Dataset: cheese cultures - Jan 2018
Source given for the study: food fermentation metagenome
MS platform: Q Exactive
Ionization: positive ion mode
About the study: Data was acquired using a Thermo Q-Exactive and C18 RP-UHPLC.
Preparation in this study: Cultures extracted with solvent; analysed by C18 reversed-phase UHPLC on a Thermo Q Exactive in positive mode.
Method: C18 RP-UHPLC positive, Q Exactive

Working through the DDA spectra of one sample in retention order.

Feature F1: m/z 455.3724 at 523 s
S >40%: 57.0704 [C4H9+],69.0702 [C5H9+],71.0858 [C5H11+],81.0700 [C6H9+],83.0857 [C6H11+],95.0856 [C7H11+],99.0804 [C6H11O+],173.1173 [C9H17O3+]. M 10-40%: 55.0548 [C4H7+],67.0546 [C5H7+],85.1014 [C6H13+],93.0700 [C7H9+],97.0648 [C6H9O+],97.1011 [C7H13+],107.0855 [C8H11+],109.1013 [C8H13+],111.0805 [C7H11O+],111.1166 [C8H15+],117.0910 [C6H13O2+],121.1012 [C9H13+],125.0960 [C8H13O+],127.1117 [C8H15O+],135.1164 [C10H15+],149.1329 [C11H17+],201.1482 [C11H21O3+],265.2532 [C18H33O+],311.2584 [C19H35O3+],339.2899 [C21H39O3+],437.3622 [C27H49O4+ loss of H2O]. W <10%: 57.0340 [C3H5O+],89.0597,123.1169 [C9H15+],139.1120 [C9H15O+],155.1430 [C10H19O+],163.1482 [C12H19+],229.1796 [C13H25O3+].
ID: Ion formula probably C27H51O5+.

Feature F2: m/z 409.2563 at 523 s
S >40%: 57.0704 [C4H9+],156.1384. M 10-40%: 71.0494 [C4H7O+],71.0857 [C5H11+],89.0596,95.0854 [C7H11+],100.0756,299.2208 [C17H31O4+],321.2019,409.2547 [C21H38NaO6+ precursor]. W <10%: 55.0547,67.0548,67.9540,69.0703 [C5H9+],77.9165,79.0544,81.0700 [C6H9+],83.0855,85.1011 [C6H13+],93.0699,97.1011,99.0804,102.8495,109.1012 [C8H13+],121.1015,123.1167,133.0863,155.1432 [C10H19O+],157.1416,195.1226 [C8H19O5+],201.1615,214.0047,215.1279 [C11H19O4+],237.1096,271.1905,391.3411.
ID: C21H38NaO6+; most likely C21H38O6 as [M+Na]+. No structure assigned. Likely class: Glycerolipids. This ion alone may not settle the call. Confidence 0.92.

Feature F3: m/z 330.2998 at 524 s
S >40%: 57.0704 [C4H9+],71.0858 [C5H11+],81.0701 [C6H9+],83.0856 [C6H11+],85.1013 [C6H13+],95.0856 [C7H11+],97.1012 [C7H13+],109.1010 [C8H13+],313.2739 [C19H37O3+ loss of NH3]. M 10-40%: 67.0546 [C5H7+],69.0702 [C5H9+],93.0699 [C7H9+],111.1166 [C8H15+],121.1011 [C9H13+],123.1171 [C9H15+],137.1323 [C10H17+],155.1433 [C10H19O+],245.2242,299.2573 [C18H35O3+ loss of CH5N]. W <10%: 54.0301,57.0340 [C3H5O+],79.0544 [C6H7+],97.0646 [C6H9O+],107.0854 [C8H11+],123.0237,133.1016 [C10H13+],135.1171 [C10H15+],147.1171 [C11H15+],151.9968,175.1471,207.1231,226.1394,281.2471 [C18H33O2+ loss of CH7NO].
ID: The ion is C19H40NO3+. Confidence 1.00.

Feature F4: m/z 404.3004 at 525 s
S >40%: 71.0494 [C4H7O+],215.1279 [C11H19O4+],299.2213 [C17H31O4+]. M 10-40%: 57.0704 [C4H9+],71.0859 [C5H11+],81.0700 [C6H9+],85.1013 [C6H13+],95.0855 [C7H11+],155.1431 [C10H19O+]. W <10%: 59.0495 [C3H7O+],67.0545 [C5H7+],69.0702 [C5H9+],87.0805 [C5H11O+],93.0699,97.1012,99.0803 [C6H11O+],103.0753 [C5H11O2+],107.0854,109.1013,121.1009,135.1172,137.1323,145.0860,155.8348,216.1298,221.1047,243.1582,261.2196,271.1900,300.2247,313.1150,341.1811.
ID: C21H42NO6+; most likely C21H38O6 as [M+NH4]+. No structure assigned. Likely class: Glycerolipids. Confidence 1.00.

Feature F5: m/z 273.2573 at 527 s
S >40%: 163.1482 [C12H19+],189.1637 [C14H21+ loss of C6H12],273.2573 [C20H33+ precursor]. M 10-40%: 69.0702 [C5H9+],81.0701 [C6H9+],95.0854 [C7H11+],97.1014 [C7H13+],107.0855 [C8H11+],109.1012 [C8H13+],121.1013 [C9H13+],123.1167 [C9H15+],133.1008 [C10H13+],135.1166 [C10H15+],149.1328 [C11H17+],177.1638 [C13H21+ loss of C7H12],191.1793 [C14H23+ loss of C6H10],203.1798 [C15H23+ loss of C5H10],217.1947 [C16H25+ loss of C4H8]. W <10%: 55.0547 [C4H7+],57.0704 [C4H9+],67.0545 [C5H7+],83.0856 [C6H11+],91.0540,93.0699 [C7H9+],105.0699 [C8H9+],111.1166 [C8H15+],119.0856 [C9H11+],124.0870,137.1325 [C10H17+],147.1166 [C11H15+],161.1321 [C12H17+],164.1519,172.0789,175.1481 [C13H19+ loss of C7H14],190.1680,231.2109 [C17H27+ loss of C3H6].
ID: The ion is C20H33+. Confidence 1.00.

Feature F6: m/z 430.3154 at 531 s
S >40%: 71.0494 [C4H7O+],99.0805 [C6H11O+],135.1168 [C10H15+],243.1590 [C13H23O4+],297.2053 [C17H29O4+],325.2372 [C19H33O4+]. M 10-40%: 67.0547 [C5H7+],69.0702 [C5H9+],71.0859 [C5H11+],79.0544 [C6H7+],81.0700 [C6H9+],93.0698 [C7H9+],95.0855 [C7H11+],107.0856 [C8H11+],120.0809,166.0864 [C9H12NO2+],215.1282 [C11H19O4+]. W <10%: 57.0704 [C4H9+],83.0855 [C6H11+],85.1011 [C6H13+],93.9601,97.1014 [C7H13+],121.1010 [C9H13+],145.0854 [C7H13O3+],235.2878,311.2934 [C20H39O2+],326.2393.
ID: The ion is C23H44NO6+. Likely class: Glycerolipids. Confidence 0.99.

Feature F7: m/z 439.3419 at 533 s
S >40%: 67.0546 [C5H7+],95.0855 [C7H11+],109.1012 [C8H13+]. M 10-40%: 55.0547 [C4H7+],57.0704 [C4H9+],69.0702 [C5H9+],71.0858 [C5H11+],81.0700 [C6H9+],83.0857 [C6H11+],85.1012 [C6H13+],97.1012 [C7H13+],173.1174 [C9H17O3+],211.2059 [C14H27O+],381.3004 [C23H41O4+ loss of C3H6O]. W <10%: 57.0340,71.0494,79.0544,85.0648,91.0543,93.0701 [C7H9+],96.0888,107.0855,111.1166,119.0856 [C9H11+],121.1010 [C9H13+],123.1167 [C9H15+],127.1120,135.1171,137.0961 [C9H13O+],137.1337,145.0854,149.1324 [C11H17+],155.1062 [C9H15O2+],274.2401,382.3069,395.3162.
ID: Ion formula probably C26H47O5+. Confidence 0.59.

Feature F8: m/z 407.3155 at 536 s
S >40%: 67.0545 [C5H7+],71.0494 [C4H7O+],81.0700 [C6H9+],95.0855 [C7H11+],407.3155 [C25H43O4+ precursor]. M 10-40%: 69.0702 [C5H9+],79.0544 [C6H7+],83.0856 [C6H11+],93.0699 [C7H9+],107.0854 [C8H11+],109.1012 [C8H13+],121.1011 [C9H13+],123.1167 [C9H15+],263.2368 [C18H31O+]. W <10%: 55.0547 [C4H7+],57.0703 [C4H9+],71.0858,85.0650,91.0544 [C7H7+],97.0649,97.1012 [C7H13+],99.0806,105.0698 [C8H9+],119.0854 [C9H11+],133.1010 [C10H13+],135.1168 [C10H15+],137.1322 [C10H17+],145.0859 [C7H13O3+],147.1167 [C11H15+],149.1324 [C11H17+],151.1478,161.1321 [C12H17+],163.1476 [C12H19+],175.1480 [C13H19+],245.2259 [C18H29+],360.3246.
ID: The ion is C25H43O4+. Confidence 1.00.

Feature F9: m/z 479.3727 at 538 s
S >40%: 57.0703 [C4H9+],71.0858 [C5H11+]. M 10-40%: 59.0495 [C3H7O+],67.0545 [C5H7+],69.0702 [C5H9+],81.0700 [C6H9+],85.1013 [C6H13+],95.0854 [C7H11+],99.0804 [C6H11O+],109.1012 [C8H13+],127.1115 [C8H15O+],147.1170 [C11H15+],271.2620,279.2316 [C18H31O2+],335.1660,479.3737 [C29H51O5+ precursor]. W <10%: 79.0545 [C6H7+],83.0855,87.0804 [C5H11O+],91.0543,93.0700 [C7H9+],97.1012 [C7H13+],103.0755 [C5H11O2+],105.0698 [C8H9+],107.0856 [C8H11+],111.1168,119.0855 [C9H11+],121.1011 [C9H13+],135.1166 [C10H15+],161.1328,163.1483 [C12H19+],165.1273 [C11H17O+],201.1481,243.2099,329.3071,447.3426.
ID: The ion is C29H51O5+. Likely class: Glycerolipids. Confidence 0.96.

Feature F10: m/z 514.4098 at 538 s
S >40%: 201.1484 [C11H21O3+],479.3722 [C29H51O5+ loss of H2O + NH3]. M 10-40%: 57.0704 [C4H9+],71.0857 [C5H11+],81.0697 [C6H9+],95.0855 [C7H11+],99.0805 [C6H11O+],109.1010 [C8H13+],127.1117 [C8H15O+],147.1167 [C11H15+],279.2315 [C18H31O2+],353.2683 [C21H37O4+]. W <10%: 57.0339 [C3H5O+],67.0545 [C5H7+],83.0857 [C6H11+],93.0698 [C7H9+],107.0849 [C8H11+],121.1011 [C9H13+],165.0134,165.1284 [C11H17O+],209.7718,229.1786,256.1511,267.0639,447.3084.
ID: Ion formula probably C29H56NO6+.

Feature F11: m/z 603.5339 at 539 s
S >40%: 67.0545 [C5H7+],69.0702 [C5H9+],81.0700 [C6H9+],83.0856 [C6H11+],95.0855 [C7H11+],109.1013 [C8H13+],121.1008 [C9H13+],603.5320 [C39H71O4+ precursor]. M 10-40%: 55.0547 [C4H7+],57.0704 [C4H9+],71.0857 [C5H11+],79.0544 [C6H7+],85.1013 [C6H13+],93.0699 [C7H9+],97.1012 [C7H13+],107.0853 [C8H11+],123.1169 [C9H15+],135.1169 [C10H15+],265.2513. W <10%: 54.0518,85.0654 [C5H9O+],149.1321 [C11H17+].
ID: C39H71O4+; most likely C39H72O5 as [M+H-H2O]+. No structure assigned. Likely class: Glycerolipids. Confidence 0.95.

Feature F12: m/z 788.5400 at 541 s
S >40%: 184.0732 [C5H15NO4P+]. M 10-40%: 67.0545 [C5H7+],69.0703 [C5H9+],81.0701 [C6H9+],86.0965 [C5H12N+],95.0854 [C7H11+],603.5327 [C39H71O4+]. W <10%: 55.0547,57.0704 [C4H9+],60.0812,71.0857 [C5H11+],79.0544,80.9482,82.9449,83.0857 [C6H11+],85.1013,93.0702,93.1004,97.1012 [C7H13+],109.1011 [C8H13+],123.1168,133.8884,135.1171,167.9801,171.9337,185.0766,268.2119.
ID: C42H79NO10P+; most likely C42H78NO10P as [M+H]+. No structure assigned. Likely class: Glycerophospholipids. Confidence 0.96.

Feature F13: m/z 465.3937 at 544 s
S >40%: 57.0704 [C4H9+],67.0546 [C5H7+],69.0702 [C5H9+],71.0858 [C5H11+],81.0701 [C6H9+],95.0855 [C7H11+],465.3913 [C29H53O4+ precursor]. M 10-40%: 55.0548 [C4H7+],83.0857 [C6H11+],85.1013 [C6H13+],93.0699 [C7H9+],97.1013 [C7H13+],107.0855 [C8H11+],109.1012 [C8H13+],121.1011 [C9H13+],127.1117 [C8H15O+],135.1165 [C10H15+],137.1322 [C10H17+],155.1428 [C10H19O+],423.3079,424.3097. W <10%: 60.0714,79.0544 [C6H7+],85.0650,96.0891,97.0646,101.9777,111.1167 [C8H15+],123.1166 [C9H15+],149.1326,153.0519,237.2210,265.2530 [C18H33O+],311.1735,321.2378.
ID: The ion is C29H53O4+. Likely class: Glycerolipids. Confidence 0.96.

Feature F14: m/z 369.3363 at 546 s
S >40%: 57.0704 [C4H9+],369.3367 [C23H45O3+ precursor]. M 10-40%: 69.0702 [C5H9+],71.0495 [C4H7O+],71.0858 [C5H11+],81.0700 [C6H9+],83.0855 [C6H11+],85.1011 [C6H13+],95.0855 [C7H11+],109.1011 [C8H13+],111.1168 [C8H15+]. W <10%: 57.0340 [C3H5O+],82.0275,97.1013 [C7H13+],123.1167 [C9H15+],125.1322 [C9H17+],151.1495,246.1951.
ID: The ion is C23H45O3+. Confidence 1.00.

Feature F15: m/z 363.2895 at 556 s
S >40%: 363.2894 [C23H39O3+ precursor]. M 10-40%: 123.0804 [C8H11O+],179.1431 [C12H19O+],307.2260 [C19H31O3+ loss of C4H8]. W <10%: 53.9111,55.0547 [C4H7+],57.0702 [C4H9+],69.0703 [C5H9+],71.0857 [C5H11+],81.0698 [C6H9+],83.0857 [C6H11+],90.0535,90.9764,95.0853 [C7H11+],95.9514,109.1010 [C8H13+],119.0853 [C9H11+],121.1013 [C9H13+],122.0154,123.1170 [C9H15+],145.1005 [C11H13+],331.2628 [C22H35O2+ loss of CH4O],348.2330.
ID: The ion is C23H39O3+. Likely class: Fatty Acyls. Confidence 1.00.

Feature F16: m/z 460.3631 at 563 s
S >40%: 57.0704 [C4H9+],71.0494 [C4H7O+],71.0858 [C5H11+],99.0805 [C6H11O+],127.1117 [C8H15O+],271.1902 [C15H27O4+],299.2211 [C17H31O4+],327.2527 [C19H35O4+]. M 10-40%: 67.0546 [C5H7+],81.0701 [C6H9+],85.1012 [C6H13+],95.0856 [C7H11+],155.1428 [C10H19O+],355.2835 [C21H39O4+]. W <10%: 84.9397,102.0794,109.1014 [C8H13+],137.1321 [C10H17+],193.8651,235.0507,272.1950,291.1155,300.2251,328.2563,348.1838.
ID: C25H50NO6+; most likely C25H46O6 as [M+NH4]+. No structure assigned. Likely class: Glycerolipids. Confidence 0.92.

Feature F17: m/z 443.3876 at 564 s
S >40%: 81.0701 [C6H9+],95.0856 [C7H11+],109.1009 [C8H13+]. M 10-40%: 58.0740,69.0700 [C5H9+],71.0494 [C4H7O+],73.0288 [C3H5O2+],76.0493,93.0700 [C7H9+],107.0855 [C8H11+],119.0856 [C9H11+],121.1013 [C9H13+],123.1166 [C9H15+],133.1017 [C10H13+],135.1166 [C10H15+],137.1321 [C10H17+],147.1168 [C11H15+],179.0736,422.1791.
ID: The ion is C30H51O2+. Confidence 0.98.

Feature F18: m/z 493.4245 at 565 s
S >40%: 57.0703 [C4H9+],67.0546 [C5H7+],71.0858 [C5H11+],81.0700 [C6H9+],83.0857 [C6H11+],95.0856 [C7H11+],493.4251 [C31H57O4+ precursor]. M 10-40%: 55.0547 [C4H7+],69.0701 [C5H9+],85.1014 [C6H13+],97.1013 [C7H13+],109.1013 [C8H13+],121.1011 [C9H13+],135.1166 [C10H15+],155.1436 [C10H19O+],265.2526 [C18H33O+],451.3404,452.3422. W <10%: 64.0222,68.8902,93.0699 [C7H9+],96.0887,107.0857 [C8H11+],111.1167,112.0412,123.1163 [C9H15+],137.1321 [C10H17+],149.1330 [C11H17+],183.1749 [C12H23O+],227.1549,266.7841,438.3276.
ID: The ion is C31H57O4+. Likely class: Glycerolipids. Confidence 1.00.
